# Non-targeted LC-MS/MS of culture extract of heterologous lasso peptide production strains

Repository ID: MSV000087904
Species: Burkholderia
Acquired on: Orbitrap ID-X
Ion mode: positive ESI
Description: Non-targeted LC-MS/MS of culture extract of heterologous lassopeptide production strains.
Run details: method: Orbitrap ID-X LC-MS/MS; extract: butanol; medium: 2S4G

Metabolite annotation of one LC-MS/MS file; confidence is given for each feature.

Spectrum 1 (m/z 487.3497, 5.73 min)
m/z 70.0650 = 69% C4H8N+ / 72.0807 = 17% C4H10N+ / 84.0807 = 11% C5H10N+ / 86.0963 = 12% C5H12N+ / 112.0868 = 15% C5H10N3+ / 113.0709 = 6% C5H9N2O+ / 114.1025 = 9% C5H12N3+ / 115.0865 = 23% C5H11N2O+ / 116.0705 = 40% C5H10NO2+ / 120.0808 = 18% C8H10N+ / 130.0973 = 6% C5H12N3O+ / 136.0394 = 4% C7H6NO2+ / 137.0233 = 6% C7H5O3+ / 149.1326 = 4% C11H17+ / 158.0925 = 84% C6H12N3O2+ / 175.1191 = 44% C6H15N4O2+ / 197.1647 = 5% C11H21N2O+ / 229.1554 = 5% C11H21N2O3+ / 263.1389 = 6% C14H19N2O3+ / 309.2178 = 5% C17H29N2O3+ / 310.2025 = 7% C17H28NO4+ / 339.2389 = 6% C17H31N4O3+ / 352.2235 = 10% C20H32O5+• / 359.2291 = 5% C16H31N4O5+ / 369.2502 = 35% C18H33N4O4+ / 451.3273 = 5% C24H43N4O4+ (2 H2O lost) / 469.3387 = 28% C24H45N4O5+ (H2O lost) / 487.3490 = 100% C24H47N4O6+ (precursor).
Assignment: Ion C24H47N4O6+, likely [M+H]+ of C24H46N4O6; structure open. Class: Carboxylic acids and derivatives. Estimated probability 0.97.

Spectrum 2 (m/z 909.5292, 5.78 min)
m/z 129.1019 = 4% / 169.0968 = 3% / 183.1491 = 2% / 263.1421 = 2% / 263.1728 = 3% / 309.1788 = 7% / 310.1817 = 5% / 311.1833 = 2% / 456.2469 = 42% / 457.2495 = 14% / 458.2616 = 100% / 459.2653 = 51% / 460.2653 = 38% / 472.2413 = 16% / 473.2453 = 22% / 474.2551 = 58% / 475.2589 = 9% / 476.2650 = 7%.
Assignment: Unassigned.

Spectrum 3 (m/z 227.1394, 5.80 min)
m/z 58.0652 = 3% / 68.0494 = 45% C4H6N+ / 69.0698 = 3% / 70.0651 = 10% / 72.0443 = 6% / 80.0495 = 3% / 86.0600 = 67% C4H8NO+ / 86.0963 = 100% C5H12N+ / 114.0550 = 18% C5H8NO2+ / 114.0913 = 6% C6H12NO+ / 124.1121 = 4% / 136.1122 = 5% C9H14N+ (C2H5NO3 lost) / 153.1387 = 8% C9H17N2+ (C2H2O3 lost) / 181.1338 = 5% C10H17N2O+ (CH2O2 lost) / 199.1444 = 2% C10H19N2O2+ (CO lost) / 227.1394 = 13% C11H19N2O3+ (precursor).
Assignment: [M+H]+ of cyclo(L-Leu-L-4-Hyp) (C11H18N2O3); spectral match. CC(C)CC1NC(=O)C2CC(O)CN2C1=O Regioisomers cannot be ruled out by MS2. (Organic acids and derivatives / Carboxylic acids and derivatives)

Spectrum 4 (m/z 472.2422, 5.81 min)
m/z 86.0962 = 3% / 154.0838 = 6% C6H13NNaO2+ / 196.0944 = 35% C8H15NNaO3+ / 204.0632 = 3% / 263.1732 = 18% C13H24N2NaO2+ / 291.1684 = 5% C14H24N2NaO3+ / 309.1789 = 100% C14H26N2NaO4+ / 472.2411 = 36% C23H35N3NaO6+ (precursor).
Assignment: Ion C23H35N3NaO6+, likely [M+Na]+ of C23H35N3O6; structure open. Estimated probability 0.99.

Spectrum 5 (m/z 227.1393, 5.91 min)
m/z 58.0652 = 3% C3H8N+ / 68.0495 = 45% C4H6N+ / 69.0699 = 3% C5H9+ / 70.0652 = 10% C4H8N+ / 72.0445 = 5% C3H6NO+ / 80.0495 = 3% C5H6N+ / 86.0602 = 67% C4H8NO+ / 86.0964 = 100% C5H12N+ / 114.0551 = 18% C5H8NO2+ / 114.0915 = 6% C6H12NO+ / 124.1122 = 4% C8H14N+ / 136.1123 = 5% C9H14N+ (C2H5NO3 lost) / 153.1388 = 8% C9H17N2+ (C2H2O3 lost) / 181.1340 = 5% C10H17N2O+ (CH2O2 lost) / 199.1446 = 2% C10H19N2O2+ (CO lost) / 227.1396 = 12% C11H19N2O3+ (precursor).
Assignment: Level 3: C11H18N2O3 | [M+H]+ | cyclo(L-Leu-L-4-Hyp) or isomer | CC(C)CC1NC(=O)C2CC(O)CN2C1=O. Compound class: Carboxylic acids and derivatives.

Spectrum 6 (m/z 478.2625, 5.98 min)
m/z 70.0651 = 8% C4H8N+ / 86.0965 = 6% C5H12N+ / 126.0220 = 100% C2H8NO3S+ / 157.1014 = 6% C12H13+ / 159.1169 = 6% C12H15+ / 183.1170 = 5% C14H15+ / 185.1327 = 6% C14H17+ / 187.1117 = 5% C13H15O+ / 197.1326 = 13% C15H17+ / 199.1484 = 9% C15H19+ / 208.0642 = 86% C7H14NO4S+ / 209.1328 = 9% C16H17+ / 211.1486 = 11% C16H19+ / 223.1484 = 6% C17H19+ / 225.1279 = 5% C16H17O+ / 225.1641 = 10% C17H21+ / 227.1434 = 22% C16H19O+ / 235.1487 = 10% C18H19+ / 239.1437 = 5% C17H19O+ / 239.1798 = 5% C18H23+ / 241.1590 = 8% C17H21O+ / 253.1591 = 12% C18H21O+ / 293.2271 = 5% C22H29+ / 317.2270 = 23% C24H29+ / 335.2372 = 100% C24H31O+ / 353.2474 = 12% C24H33O2+ / 460.2510 = 27% C26H38NO4S+ (H2O lost) / 478.2619 = 34% C26H40NO5S+ (precursor).
Assignment: Composition C26H40NO5S+; not identified further. Class: Steroids and steroid derivatives. Estimated probability 1.00.

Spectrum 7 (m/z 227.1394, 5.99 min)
m/z 58.0652 = 3% C3H8N+ / 68.0494 = 46% C4H6N+ / 69.0698 = 3% C5H9+ / 70.0651 = 10% C4H8N+ / 72.0444 = 5% C3H6NO+ / 80.0495 = 3% C5H6N+ / 86.0600 = 67% C4H8NO+ / 86.0963 = 100% C5H12N+ / 114.0550 = 18% C5H8NO2+ / 114.0913 = 6% C6H12NO+ / 124.1121 = 3% C8H14N+ / 136.1121 = 5% C9H14N+ (C2H5NO3 lost) / 153.1386 = 7% C9H17N2+ (C2H2O3 lost) / 181.1337 = 5% C10H17N2O+ (CH2O2 lost) / 199.1443 = 3% C10H19N2O2+ (CO lost) / 227.1393 = 12% C11H19N2O3+ (precursor).
Assignment: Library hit: cyclo(L-Leu-L-4-Hyp); C11H18N2O3; [M+H]+; CC(C)CC1NC(=O)C2CC(O)CN2C1=O. No standard was run, so an isomer is possible.

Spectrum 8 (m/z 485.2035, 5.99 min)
m/z 70.0649 = 8% C4H8N+ / 84.0805 = 4% C5H10N+ / 86.0962 = 3% / 91.0540 = 100% C7H7+ / 147.0915 = 9% C9H11N2+ / 149.1072 = 11% C9H13N2+ / 159.0916 = 4% C10H11N2+ / 173.1074 = 5% C11H13N2+ / 175.0866 = 7% C10H11N2O+ / 218.0926 = 7% C11H12N3O2+ / 219.0766 = 6% C11H11N2O3+ / 225.1389 = 8% C15H17N2+ / 226.1467 = 4% / 237.1390 = 23% C16H17N2+ / 263.1175 = 5% C17H15N2O+ / 273.0988 = 26% C13H13N4O3+ / 281.1503 = 19% C14H21N2O4+ / 291.1347 = 7% C15H19N2O4+ / 308.1403 = 3% / 309.1243 = 6% C18H17N2O3+ / 334.1393 = 3% / 335.1243 = 11% C16H19N2O6+ / 352.1510 = 11% C16H22N3O6+ / 358.1895 = 9% / 397.1770 = 11% C22H25N2O5+ (C2H4N2O2 lost) / 442.1986 = 3% / 467.1943 = 3% / 485.2048 = 4% C24H29N4O7+ (precursor).
Assignment: Ion C24H29N4O7+, likely [M+H]+ of C24H28N4O7; structure open. Estimated probability 0.93.

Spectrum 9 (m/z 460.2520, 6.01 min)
m/z 84.0807 = 4% / 85.0648 = 5% / 95.0855 = 4% / 126.0219 = 37% C2H8NO3S+ / 143.0856 = 4% C11H11+ / 157.1012 = 7% C12H13+ / 166.0532 = 5% / 169.1012 = 5% C13H13+ / 183.1169 = 8% C14H15+ / 185.0960 = 4% C13H13O+ / 185.1327 = 5% C14H17+ / 197.1326 = 7% C15H17+ / 199.1482 = 15% C15H19+ / 208.0640 = 16% C7H14NO4S+ / 209.1326 = 18% C16H17+ / 211.1481 = 8% C16H19+ / 223.1485 = 7% C17H19+ / 225.1640 = 12% C17H21+ / 227.1432 = 31% C16H19O+ / 235.1484 = 33% C18H19+ / 249.1637 = 7% C19H21+ / 253.1588 = 32% C18H21O+ / 261.1639 = 7% C20H21+ / 267.1746 = 6% C19H23O+ / 317.2265 = 47% C24H29+ / 335.2367 = 100% C24H31O+ / 378.1731 = 5% / 460.2526 = 14% C26H38NO4S+ (precursor).
Assignment: Level 3: related to the [M+H-2H2O]+ ion of a known compound, CC(CCC(=O)NCCS(=O)(=O)O)C1CCC2C3C(O)CC4CC(=O)CCC4(C)C3CC(O)C12C, with -H2O (-18.0106 Da). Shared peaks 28, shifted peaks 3. Ion formula C26H38NO4S+. Treat the relationship as a lead only. Possibly an in-source product of 6.

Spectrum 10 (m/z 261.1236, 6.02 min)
m/z 68.0494 = 20% C4H6N+ / 70.0650 = 5% C4H8N+ / 86.0599 = 31% C4H8NO+ / 91.0542 = 2% C7H7+ / 114.0550 = 15% C5H8NO2+ / 120.0808 = 100% C8H10N+ / 136.0759 = 2% / 170.0689 = 4% / 170.0968 = 2% / 187.1235 = 3% C12H15N2+ (C2H2O3 lost) / 261.1244 = 4% C14H17N2O3+ (precursor).
Assignment: [M+H]+ of C14H16N2O3. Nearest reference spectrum cyclo(Phe-4-Hyp), c1ccccc1CC1NC(=O)C2CC(O)CN2C1=O; the fit is partial, so an isomer is as likely. Could also be cyclo(-L-Phe-D-6-Hyp) (O=C1C(Cc2ccccc2)NC(=O)C2(O)CCCN12).

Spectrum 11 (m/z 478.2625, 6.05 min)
m/z 121.1011 = 5% C9H13+ / 126.0220 = 50% C2H8NO3S+ / 145.1014 = 5% C11H13+ / 157.1013 = 8% C12H13+ / 159.1169 = 6% C12H15+ / 183.1170 = 7% C14H15+ / 185.1328 = 6% C14H17+ / 197.1324 = 9% C15H17+ / 199.1483 = 15% C15H19+ / 208.0642 = 20% C7H14NO4S+ / 209.1330 = 12% C16H17+ / 211.1483 = 8% C16H19+ / 213.1637 = 6% C16H21+ / 223.1487 = 7% C17H19+ / 225.1279 = 6% C16H17O+ / 225.1642 = 9% C17H21+ / 227.1434 = 30% C16H19O+ / 235.1486 = 15% C18H19+ / 241.1586 = 5% C17H21O+ / 253.1590 = 17% C18H21O+ / 261.1643 = 4% C20H21+ / 293.2277 = 5% / 307.2427 = 10% C23H31+ / 317.2267 = 36% C24H29+ / 335.2371 = 100% C24H31O+ / 353.2474 = 31% C24H33O2+ / 460.2513 = 17% C26H38NO4S+ (H2O lost) / 478.2621 = 16% C26H40NO5S+ (precursor).
Assignment: Composition C26H40NO5S+; not identified further. Estimated probability 1.00.

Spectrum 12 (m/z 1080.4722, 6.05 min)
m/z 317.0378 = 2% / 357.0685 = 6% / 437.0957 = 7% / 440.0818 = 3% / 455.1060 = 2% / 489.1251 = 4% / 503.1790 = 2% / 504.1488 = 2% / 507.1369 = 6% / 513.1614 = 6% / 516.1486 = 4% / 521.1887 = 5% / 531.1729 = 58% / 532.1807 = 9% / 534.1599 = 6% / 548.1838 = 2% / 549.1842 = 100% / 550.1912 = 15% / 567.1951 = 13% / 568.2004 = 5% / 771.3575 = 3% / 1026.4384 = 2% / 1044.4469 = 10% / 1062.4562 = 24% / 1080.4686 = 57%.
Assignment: Unassigned.

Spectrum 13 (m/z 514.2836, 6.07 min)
m/z 126.0220 = 23% C2H8NO3S+ / 128.0178 = 22% / 130.0500 = 15% C5H8NO3+ / 147.0767 = 16% / 159.0919 = 26% / 199.1481 = 13% C15H19+ / 208.0644 = 10% C7H14NO4S+ / 210.0609 = 12% C6H12NO7+ / 213.1639 = 11% C16H21+ / 227.1434 = 26% C16H19O+ / 228.1469 = 10% / 235.1487 = 13% C18H19+ / 243.1385 = 25% C16H19O2+ / 245.1510 = 15% / 253.1591 = 17% C18H21O+ / 307.2429 = 41% C23H31+ / 309.2496 = 21% / 317.2270 = 28% C24H29+ / 319.2340 = 19% C20H33NS+• / 335.2374 = 100% C24H31O+ / 336.2408 = 17% / 337.2444 = 67% C20H35NOS+• / 353.2478 = 65% C24H33O2+ / 354.2514 = 14% / 355.2546 = 46% / 462.2538 = 34% C22H40NO7S+ (C4H4 lost) / 480.2640 = 54% / 498.2748 = 24%.
Assignment: Ion C26H44NO7S+, likely [M+H]+ of C26H43NO7S; structure open. Class: Steroids and steroid derivatives. Estimated probability 0.93.
Ranked candidates for C26H43NO7S [M+H]+: 7-oxo-taurodeoxycholate, CC(CCC(=O)NCCS(=O)(=O)O)C1CCC2C3C(=O)CC4CC(O)CCC4(C)C3CC(O)C12C (0.21); not listed (0.79)

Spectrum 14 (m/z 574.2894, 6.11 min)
m/z 84.0810 = 24% C5H10N+ / 86.0967 = 35% C5H12N+ / 115.0869 = 32% C5H11N2O+ / 120.0810 = 40% C8H10N+ / 132.0660 = 9% C5H10NO3+ / 138.1281 = 25% C9H16N+ / 172.0610 = 14% / 199.0718 = 32% C8H11N2O4+ / 199.1081 = 28% C9H15N2O3+ / 207.1132 = 29% C11H15N2O2+ / 209.0924 = 13% C10H13N2O3+ / 217.0824 = 38% C8H13N2O5+ / 227.1030 = 100% C10H15N2O4+ / 235.1081 = 19% C12H15N2O3+ / 244.1295 = 15% C10H18N3O4+ / 273.1242 = 9% C15H17N2O3+ / 295.1654 = 8% C15H23N2O4+ / 296.1246 = 64% C13H18N3O5+ / 314.1350 = 62% C13H20N3O6+ / 328.1292 = 9% C17H18N3O4+ / 346.1392 = 11% C17H20N3O5+ / 415.1974 = 18% C21H27N4O5+ / 433.2076 = 23% C21H29N4O6+ / 443.1920 = 24% C22H27N4O6+ / 461.2020 = 23% C22H29N4O7+ / 528.2795 = 9% / 546.2898 = 37% / 556.2766 = 9% C28H38N5O7+ (H2O lost).
Assignment: Ion C28H40N5O8+, likely [M+H]+ of C28H39N5O8; structure open. Class: Carboxylic acids and derivatives. Estimated probability 0.97.
Ranked candidates for C28H39N5O8 [M+H]+: CCC(C)C1NC(=O)C(Cc2ccccc2)NC(=O)C(CO)NC(=O)C(CCC(=O)O)NC(=O)C2CCCN2C1=O (in silico) (0.09); CC(C)CC1NC(=O)C(Cc2ccccc2)NC(=O)C(CO)NC(=O)C(CCC(=O)O)NC(=O)C2CCCN2C1=O (in silico) (0.03); not listed (0.88)

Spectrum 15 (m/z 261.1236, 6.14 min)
m/z 68.0494 = 20% C4H6N+ / 70.0651 = 5% C4H8N+ / 86.0600 = 33% C4H8NO+ / 114.0551 = 15% C5H8NO2+ / 120.0809 = 100% C8H10N+ / 136.0760 = 2% / 170.0692 = 4% / 170.0969 = 2% / 187.1236 = 2% C12H15N2+ (C2H2O3 lost) / 261.1249 = 4% C14H17N2O3+ (precursor).
Assignment: [M+H]+ of C14H16N2O3. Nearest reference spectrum cyclo(Phe-4-Hyp), O=C1NC(Cc2ccccc2)C(=O)N2CC(O)CC12; the fit is partial, so an isomer is as likely. Could also be cyclo(-L-Phe-D-6-Hyp) (O=C1C(Cc2ccccc2)NC(=O)C2(O)CCCN12). Compound class: Organic acids and derivatives / Carboxylic acids and derivatives.

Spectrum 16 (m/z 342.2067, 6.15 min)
m/z 70.0651 = 5% C4H8N+ / 72.0807 = 3% / 84.0443 = 4% C4H6NO+ / 84.0808 = 2% / 86.0963 = 2% / 130.0499 = 4% C5H8NO3+ / 137.0233 = 2% / 148.0605 = 3% / 178.1594 = 3% / 212.1073 = 11% C14H14NO+ / 228.1388 = 3% / 242.1543 = 80% C16H20NO+ / 342.2065 = 100% C21H28NO3+ (precursor).
Assignment: Composition C21H28NO3+; not identified further. Estimated probability 0.96.

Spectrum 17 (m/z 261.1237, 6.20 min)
m/z 68.0494 = 21% C4H6N+ / 70.0651 = 5% C4H8N+ / 86.0600 = 34% C4H8NO+ / 114.0551 = 16% C5H8NO2+ / 120.0809 = 100% C8H10N+ / 136.0760 = 2% / 170.0692 = 4% / 170.0970 = 3% / 187.1236 = 3% C12H15N2+ (C2H2O3 lost) / 261.1248 = 4% C14H17N2O3+ (precursor).
Assignment: Tentative: cyclo(Phe-4-Hyp) (C14H16N2O3, [M+H]+), c1ccccc1CC1NC(=O)C2CC(O)CN2C1=O, or a close isomer. Compound class: Organic acids and derivatives > Carboxylic acids and derivatives.

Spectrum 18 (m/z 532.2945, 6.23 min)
m/z 72.0807 = 66% C4H10N+ / 84.0807 = 35% C5H10N+ / 86.0963 = 53% C5H12N+ / 89.1071 = 12% / 120.0809 = 26% C8H10N+ / 126.0220 = 39% C2H8NO3S+ / 129.1021 = 10% / 132.0654 = 13% C5H10NO3+ / 137.0233 = 41% C7H5O3+ / 157.1010 = 13% C12H13+ / 157.1336 = 14% / 164.1073 = 14% C10H14NO+ / 192.1024 = 20% C11H14NO2+ / 196.0286 = 13% / 208.0643 = 15% C7H14NO4S+ / 209.1334 = 10% C16H17+ / 225.1640 = 14% C17H21+ / 227.1433 = 18% C16H19O+ / 235.1487 = 12% C18H19+ / 247.1923 = 10% C16H25NO+• / 253.1594 = 14% C18H21O+ / 302.1454 = 10% / 317.2277 = 32% C24H29+ / 335.2384 = 100% C24H31O+ / 353.2513 = 10% C21H37O2S+ / 460.2536 = 52% C26H38NO4S+ (H8O4 lost) / 478.2640 = 16% C26H40NO5S+ (3 H2O lost) / 488.3567 = 14%.
Assignment: Ion C26H46NO8S+, likely [M+H]+ of C26H45NO8S; structure open. Class: Steroids and steroid derivatives. Estimated probability 0.95.

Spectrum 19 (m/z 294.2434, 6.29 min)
m/z 67.0542 = 6% C5H7+ / 69.0698 = 22% C5H9+ / 79.0542 = 8% C6H7+ / 81.0698 = 6% C6H9+ / 86.0964 = 10% C5H12N+ / 93.0699 = 20% C7H9+ / 96.0807 = 9% C6H10N+ / 107.0855 = 23% C8H11+ / 108.0808 = 8% C7H10N+ / 109.1011 = 8% C8H13+ / 121.1012 = 25% C9H13+ / 122.0964 = 8% C8H12N+ / 135.1169 = 6% C10H15+ / 136.1121 = 62% C9H14N+ / 137.1200 = 8% / 150.1278 = 59% C10H16N+ / 163.1483 = 29% C12H19+ / 164.1435 = 23% C11H18N+ / 178.1592 = 37% C12H20N+ / 179.1670 = 30% / 180.1749 = 21% C12H22N+ / 192.1749 = 6% C13H22N+ / 210.1491 = 6% C12H20NO2+ (C6H12 lost) / 222.1491 = 12% C13H20NO2+ (C5H12 lost) / 248.2378 = 7% C17H30N+ (CH2O2 lost) / 250.1804 = 14% C15H24NO2+ (C3H8 lost) / 264.1962 = 12% C16H26NO2+ (C2H6 lost) / 294.2433 = 100% C18H32NO2+ (precursor).
Assignment: Ion C18H32NO2+, likely [M+H]+ of C18H31NO2; structure open. Class: Carboxylic acids and derivatives. Estimated probability 0.91.

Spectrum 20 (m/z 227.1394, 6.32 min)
m/z 58.0651 = 3% C3H8N+ / 68.0494 = 46% C4H6N+ / 69.0698 = 3% C5H9+ / 70.0651 = 11% C4H8N+ / 72.0443 = 5% C3H6NO+ / 80.0494 = 3% C5H6N+ / 86.0600 = 69% C4H8NO+ / 86.0963 = 100% C5H12N+ / 114.0550 = 19% C5H8NO2+ / 114.0914 = 6% C6H12NO+ / 124.1122 = 4% C8H14N+ / 136.1122 = 5% C9H14N+ (C2H5NO3 lost) / 153.1388 = 8% C9H17N2+ (C2H2O3 lost) / 181.1341 = 5% C10H17N2O+ (CH2O2 lost) / 199.1446 = 3% C10H19N2O2+ (CO lost) / 227.1397 = 13% C11H19N2O3+ (precursor).
Assignment: [M+H]+ of C11H18N2O3. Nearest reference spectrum cyclo(L-Leu-L-4-Hyp), CC(C)CC1NC(=O)C2CC(O)CN2C1=O; the fit is partial, so an isomer is as likely. Class: Carboxylic acids and derivatives.

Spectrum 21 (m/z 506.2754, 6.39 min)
m/z 69.0334 = 6% / 69.0698 = 8% C5H9+ / 70.0650 = 7% C4H8N+ / 81.0334 = 9% C5H5O+ / 81.0697 = 6% C6H9+ / 93.0697 = 6% C7H9+ / 95.0853 = 6% / 98.0598 = 60% C5H8NO+ / 99.0439 = 14% C5H7O2+ / 107.0855 = 7% / 110.0962 = 33% C7H12N+ / 111.0437 = 7% / 119.0853 = 6% C9H11+ / 126.0912 = 6% C7H12NO+ / 128.1068 = 64% C7H14NO+ / 133.1012 = 7% / 136.0757 = 6% / 143.0702 = 7% C7H11O3+ / 145.1011 = 11% C11H13+ / 154.0861 = 57% C8H12NO2+ / 157.1010 = 9% C12H13+ / 159.1166 = 7% / 180.1383 = 19% C11H18NO+ / 208.1333 = 13% C12H18NO2+ / 268.1542 = 15% C14H22NO4+ / 305.1749 = 7% / 428.2430 = 11% C25H34NO5+ (C2H6O3 lost) / 446.2533 = 100% C25H36NO6+ (C2H4O2 lost).
Assignment: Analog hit: a known compound | CC(=O)OC(C)C=CC(=O)NC1CC(C)C(CC=C(C)C=CC2OC(C)(O)CC3(CO3)C2O)OC1C | [M+H-2H2O]+ | delta +34.0055 | +H2O2. 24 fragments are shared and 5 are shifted. That gives C27H40NO8+. Treat the relationship as a lead only.

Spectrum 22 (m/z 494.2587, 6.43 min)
m/z 119.0857 = 5% C9H11+ / 126.0221 = 34% C2H8NO3S+ / 155.0857 = 6% C12H11+ / 157.1015 = 3% / 171.1170 = 3% / 173.0964 = 6% C12H13O+ / 183.1172 = 4% / 189.0873 = 7% / 190.0904 = 4% / 197.1328 = 7% C15H17+ / 199.1483 = 5% C15H19+ / 208.0641 = 7% C7H14NO4S+ / 209.1327 = 100% C16H17+ / 211.1486 = 2% / 215.1432 = 4% C15H19O+ / 223.1485 = 4% C17H19+ / 227.1433 = 11% C16H19O+ / 241.1589 = 3% / 275.1796 = 5% / 281.2269 = 3% / 293.1901 = 4% C21H25O+ / 305.2268 = 3% / 315.2110 = 10% C24H27+ / 333.2214 = 38% C24H29O+ / 351.2317 = 26% C24H31O2+ / 369.2424 = 4% / 458.2354 = 3% / 476.2453 = 10% C26H38NO5S+ (H2O lost).
Assignment: Composition C26H40NO6S+; not identified further. Class: Steroids and steroid derivatives. Estimated probability 0.97.
Ranked candidates: CC(CCC(=O)NCCS(=O)(=O)O)C1CCC2C3C(O)CC4=CC(=O)CCC4(C)C3CC(O)C12C as [M+H-H2O]+ (in silico) (0.12); CC(CCC(=O)NCCS(=O)(=O)O)C1CCC2C3C=CC4=CC(=O)CCC4(C)C3CC(O)C12C as [M+H]+ (in silico) (0.09); not listed (0.79)
